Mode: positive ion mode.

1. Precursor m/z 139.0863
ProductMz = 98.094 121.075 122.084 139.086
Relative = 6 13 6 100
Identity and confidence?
Likely formula C7H10N2O ([M+H]+, ion C7H11N2O+). Elutes at 9.4 min.
Peak formulas, by exact mass: 121.075: C7H9N2+ (H2O lost); 139.086: precursor
Structure candidates for C7H10N2O [M+H]+, most likely first: 1-hydroxy-2,6-dimethylpyridin-4-imine, Cc1cc(=N)cc(C)n1O (32%); N-(4-methyl-3-methylidene-4H-pyridin-2-yl)hydroxylamine, C=C1C(NO)=NC=CC1C (4%); 1-hydroxy-2,3-dimethylpyridin-4-imine, Cc1c(C)n(O)ccc1=N (3%); not listed (61%)

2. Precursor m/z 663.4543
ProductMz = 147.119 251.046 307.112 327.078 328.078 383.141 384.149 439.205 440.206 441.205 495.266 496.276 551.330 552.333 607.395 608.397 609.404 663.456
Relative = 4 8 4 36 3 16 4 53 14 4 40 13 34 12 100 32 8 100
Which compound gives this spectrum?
Neutral formula C42H63O4P ([M+H]+); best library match Tris(2,4-di-tert-butylphenyl)phosphate, SMILES c1(C(C)(C)C)ccc(OP(=O)(Oc2ccc(C(C)(C)C)cc2C(C)(C)C)Oc2ccc(C(C)(C)C)cc2C(C)(C)C)c(C(C)(C)C)c1. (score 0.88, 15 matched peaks). Elutes at 9.5 min.
Peak formulas, by exact mass: 383.141: C22H24O4P+; 439.205: C26H32O4P+; 495.266: C30H40O4P+; 551.330: C34H48O4P+; 609.404: C38H58O4P+ (C4H6 lost); 663.456: precursor

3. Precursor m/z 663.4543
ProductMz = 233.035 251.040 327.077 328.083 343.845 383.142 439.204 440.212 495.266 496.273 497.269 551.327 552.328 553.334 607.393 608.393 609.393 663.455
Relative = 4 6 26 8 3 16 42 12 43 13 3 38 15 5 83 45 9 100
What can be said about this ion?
C42H63O4P, seen as [M+H]+. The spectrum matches Tris(2,4-di-tert-butylphenyl)phosphate, CC(C)(C)c1ccc(OP(=O)(Oc2ccc(C(C)(C)C)cc2C(C)(C)C)Oc2ccc(C(C)(C)C)cc2C(C)(C)C)c(C(C)(C)C)c1 (MSI level 2). Class: Organic acids and derivatives > Organic phosphoric acids and derivatives. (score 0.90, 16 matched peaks). Elutes at 9.6 min.
Peak formulas, by exact mass: 383.142: C22H24O4P+; 439.204: C26H32O4P+; 495.266: C30H40O4P+; 551.327: C34H48O4P+; 607.393: C38H56O4P+ (C4H8 lost); 663.455: precursor

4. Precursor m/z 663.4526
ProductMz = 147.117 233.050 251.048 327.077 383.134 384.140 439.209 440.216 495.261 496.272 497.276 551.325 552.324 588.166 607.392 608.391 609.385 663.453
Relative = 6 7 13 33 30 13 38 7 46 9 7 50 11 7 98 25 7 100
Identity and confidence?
[M+H]+ of C42H63O4P. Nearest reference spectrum Tris(2,4-di-tert-butylphenyl)phosphate, CC(C)(C)c1ccc(OP(=O)(Oc2ccc(C(C)(C)C)cc2C(C)(C)C)Oc2ccc(C(C)(C)C)cc2C(C)(C)C)c(C(C)(C)C)c1; the fit is partial, so an isomer is as likely. Class: Organic phosphoric acids and derivatives. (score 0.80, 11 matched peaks). Elutes at 9.6 min.
Peak formulas, by exact mass: 497.276: C30H42O4P+; 551.325: C34H48O4P+; 607.392: C38H56O4P+ (C4H8 lost); 663.453: precursor

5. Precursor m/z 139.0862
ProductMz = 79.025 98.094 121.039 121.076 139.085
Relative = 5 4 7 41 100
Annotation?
Likely formula C7H10N2O ([M+H]+, ion C7H11N2O+). Elutes at 9.8 min.
Peak formulas, by exact mass: 121.076: C7H9N2+ (H2O lost); 139.085: precursor
Structure candidates for C7H10N2O [M+H]+, most likely first: 6-methyl-6,7-dihydro-5H-pyrrolo[1,2-a]imidazol-7-ol, CC1Cn2ccnc2C1O (28%); (5-cyclopropyl-1H-imidazol-2-yl)methanol, OCc1ncc(C2CC2)[nH]1 (10%); not listed (62%)

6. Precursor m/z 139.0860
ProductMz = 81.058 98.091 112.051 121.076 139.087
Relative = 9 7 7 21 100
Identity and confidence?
Likely formula C7H10N2O ([M+H]+, ion C7H11N2O+). Elutes at 9.8 min.
Peak formulas, by exact mass: 121.076: C7H9N2+ (H2O lost); 139.087: precursor
Structure candidates for C7H10N2O [M+H]+, most likely first: 2-methyl-6,7-dihydro-5H-pyrrolo[1,2-a]imidazol-6-ol, Cc1cn2c(n1)CC(O)C2 (15%); 5,6-diaminobicyclo[2.2.1]hepta-2,4-dien-1-ol, NC1=C2C=CC(O)(C2)C1N (6%); 1-hydroxy-N,4-dimethylpyridin-2-imine, CN=c1cc(C)ccn1O (4%); not listed (75%)

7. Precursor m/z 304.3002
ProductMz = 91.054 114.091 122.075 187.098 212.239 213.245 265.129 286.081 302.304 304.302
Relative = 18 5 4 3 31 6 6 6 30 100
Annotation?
No confident match or formula. Elutes at 10.0 min.

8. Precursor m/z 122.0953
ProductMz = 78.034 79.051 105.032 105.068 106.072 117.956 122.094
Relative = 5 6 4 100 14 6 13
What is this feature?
The ion is C8H12N+. Elutes at 10.7 min.
Peak formulas, by exact mass: 78.034: C5H4N+ (C3H8 lost); 105.068: C8H9+ (NH3 lost); 122.094: precursor

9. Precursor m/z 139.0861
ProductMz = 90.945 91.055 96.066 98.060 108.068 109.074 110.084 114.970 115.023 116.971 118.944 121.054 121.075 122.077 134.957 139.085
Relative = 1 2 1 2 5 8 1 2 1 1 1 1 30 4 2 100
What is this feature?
Likely formula C7H10N2O ([M+H]+, ion C7H11N2O+). Elutes at 10.9 min.
Peak formulas, by exact mass: 98.060: C5H8NO+ (C2H3N lost); 109.074: C6H9N2+ (CH2O lost); 121.075: C7H9N2+ (H2O lost); 139.085: precursor
Structure candidates for C7H10N2O [M+H]+, most likely first: 2-(3-methylpyrazin-2-yl)ethanol, Cc1nccnc1CCO (15%); 2-(6-methylpyrazin-2-yl)ethanol, Cc1cncc(CCO)n1 (15%); 2-(5-methylpyrazin-2-yl)ethanol, Cc1cnc(CCO)cn1 (5%); 3-(2-methyl-1H-imidazol-5-yl)prop-2-en-1-ol, Cc1ncc(C=CCO)[nH]1 (3%); not listed (62%)

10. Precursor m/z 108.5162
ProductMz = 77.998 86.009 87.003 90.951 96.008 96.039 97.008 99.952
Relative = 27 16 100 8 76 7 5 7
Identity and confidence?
No confident match or formula. Elutes at 11.4 min.

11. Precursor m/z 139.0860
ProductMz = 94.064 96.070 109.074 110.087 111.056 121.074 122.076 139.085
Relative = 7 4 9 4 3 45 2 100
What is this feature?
The ion is C7H11N2O+. Elutes at 11.4 min.
Peak formulas, by exact mass: 94.064: C6H8N+ (CH3NO lost); 109.074: C6H9N2+ (CH2O lost); 111.056: C5H7N2O+ (C2H4 lost); 121.074: C7H9N2+ (H2O lost); 139.085: precursor

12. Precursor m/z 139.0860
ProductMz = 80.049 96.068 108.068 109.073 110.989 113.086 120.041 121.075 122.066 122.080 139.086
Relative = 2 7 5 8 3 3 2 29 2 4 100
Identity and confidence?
Likely formula C7H10N2O ([M+H]+, ion C7H11N2O+). Elutes at 11.5 min.
Peak formulas, by exact mass: 80.049: C5H6N+ (C2H5NO lost); 121.075: C7H9N2+ (H2O lost); 139.086: precursor
Structure candidates for C7H10N2O [M+H]+, most likely first: 2-(3-methylpyrazin-2-yl)ethanol, Cc1nccnc1CCO (15%); 2-(6-methylpyrazin-2-yl)ethanol, Cc1cncc(CCO)n1 (15%); 2-(5-methylpyrazin-2-yl)ethanol, Cc1cnc(CCO)cn1 (5%); 3-(2-methyl-1H-imidazol-5-yl)prop-2-en-1-ol, Cc1ncc(C=CCO)[nH]1 (3%); not listed (62%)

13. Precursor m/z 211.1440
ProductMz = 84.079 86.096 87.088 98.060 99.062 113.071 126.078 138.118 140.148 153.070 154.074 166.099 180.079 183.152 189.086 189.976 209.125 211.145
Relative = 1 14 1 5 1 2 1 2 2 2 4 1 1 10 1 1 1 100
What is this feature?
The ion is C11H19N2O2+. Likely class: Carboxylic acids and derivatives. Elutes at 11.6 min.
Peak formulas, by exact mass: 84.079: C5H10N+; 86.096: C5H12N+; 98.060: C5H8NO+; 113.071: C5H9N2O+ (C6H10O lost); 211.145: precursor
Structure candidates for C11H18N2O2 [M+H]+, most likely first: Cyclo(proline-leucine), CC(C)CC1NC(=O)C2CCCN2C1=O (34%); CCCCC1NC(=O)C2CCCN2C1=O (7%); not listed (59%)

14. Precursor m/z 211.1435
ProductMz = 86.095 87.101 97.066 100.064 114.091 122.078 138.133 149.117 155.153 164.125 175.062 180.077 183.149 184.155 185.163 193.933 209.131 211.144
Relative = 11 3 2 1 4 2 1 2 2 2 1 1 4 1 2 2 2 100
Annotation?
The ion is C11H19N2O2+. Likely class: Carboxylic acids and derivatives. Elutes at 11.7 min.
Peak formulas, by exact mass: 86.095: C5H12N+; 114.091: C6H12NO+ (C5H7NO lost); 155.153: C9H19N2+ (C2O2 lost); 183.149: C10H19N2O+ (CO lost); 211.144: precursor
Structure candidates for C11H18N2O2 [M+H]+, most likely first: Cyclo(proline-leucine), CC(C)CC1NC(=O)C2CCCN2C1=O (21%); CCCCC1NC(=O)C2CCCN2C1=O (5%); not listed (74%)

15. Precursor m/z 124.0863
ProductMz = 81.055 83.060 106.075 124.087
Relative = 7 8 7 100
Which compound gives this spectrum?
The ion is C6H10N3+. Elutes at 12.0 min.
Peak formulas, by exact mass: 83.060: C4H7N2+ (C2H3N lost); 124.087: precursor

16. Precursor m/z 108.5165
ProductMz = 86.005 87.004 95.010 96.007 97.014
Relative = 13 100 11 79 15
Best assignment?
No annotation. Elutes at 12.2 min.

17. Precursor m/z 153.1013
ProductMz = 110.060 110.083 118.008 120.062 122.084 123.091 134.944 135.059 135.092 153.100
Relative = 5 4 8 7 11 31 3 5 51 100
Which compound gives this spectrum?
Likely formula C8H12N2O ([M+H]+, ion C8H13N2O+). Elutes at 12.9 min.
Peak formulas, by exact mass: 110.060: C6H8NO+ (C2H5N lost); 123.091: C7H11N2+ (CH2O lost); 135.092: C8H11N2+ (H2O lost); 153.100: precursor
Structure candidates for C8H12N2O [M+H]+, most likely first: 2-(3,6-dimethylpyrazin-2-yl)ethanol, Cc1cnc(C)c(CCO)n1 (30%); 2-(5,6-dimethylpyrazin-2-yl)ethanol, Cc1ncc(CCO)nc1C (7%); Cc1cnc(CCO)c(C)n1 (in silico) (6%); not listed (57%)

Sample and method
Sample origin: Hafnia alvei
Instrument: maXis 4G
Study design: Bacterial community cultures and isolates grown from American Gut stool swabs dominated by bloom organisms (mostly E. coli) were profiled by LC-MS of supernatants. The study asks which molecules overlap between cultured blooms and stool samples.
Material: culture supernatant
Medium: tryptic soy broth
Extract: solid-phase extraction, methanol eluate
Study: AMG Bloom Attack
Repository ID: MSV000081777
